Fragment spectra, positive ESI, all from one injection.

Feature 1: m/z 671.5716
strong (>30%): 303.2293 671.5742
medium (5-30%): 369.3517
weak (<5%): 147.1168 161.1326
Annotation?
Level 3: C45H76O2 | [M+Na]+ | CE 18:2 or isomer. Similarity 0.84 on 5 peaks. Eluted at 1697 s.
Peak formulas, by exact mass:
- 161.1326 C12H17+
- 303.2293 C18H32NaO2+
- 369.3517 C27H45+
- 671.5742 C45H76NaO2+ (precursor)

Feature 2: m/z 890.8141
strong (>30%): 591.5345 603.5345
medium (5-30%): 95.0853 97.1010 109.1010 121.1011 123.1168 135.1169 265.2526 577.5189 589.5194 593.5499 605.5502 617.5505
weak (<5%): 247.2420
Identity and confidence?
triacylglycerol; TG 53:2; C56H104O6; [M+NH4]+. Eluted at 1703 s.
Peak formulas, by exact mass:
- 95.0853 C7H11+
- 97.1010 C7H13+
- 109.1010 C8H13+
- 121.1011 C9H13+
- 123.1168 C9H15+
- 135.1169 C10H15+
- 247.2420 C18H31+
- 265.2526 C18H33O+
- 577.5189 C37H69O4+
- 589.5194 C38H69O4+
- 591.5345 C38H71O4+
- 593.5499 C38H73O4+
- 603.5345 C39H71O4+
- 605.5502 C39H73O4+
- 617.5505 C40H73O4+

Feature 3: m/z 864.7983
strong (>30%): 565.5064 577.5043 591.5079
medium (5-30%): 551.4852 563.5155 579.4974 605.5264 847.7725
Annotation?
The ion is C54H106NO6+. Likely class: Glycerolipids. Eluted at 1704 s.
Peak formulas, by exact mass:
- 577.5043 C36H67NO4+•
- 579.4974 C36H67O5+
- 847.7725 C54H103O6+

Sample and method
Instrument: LTQ Velos ETD
Preparation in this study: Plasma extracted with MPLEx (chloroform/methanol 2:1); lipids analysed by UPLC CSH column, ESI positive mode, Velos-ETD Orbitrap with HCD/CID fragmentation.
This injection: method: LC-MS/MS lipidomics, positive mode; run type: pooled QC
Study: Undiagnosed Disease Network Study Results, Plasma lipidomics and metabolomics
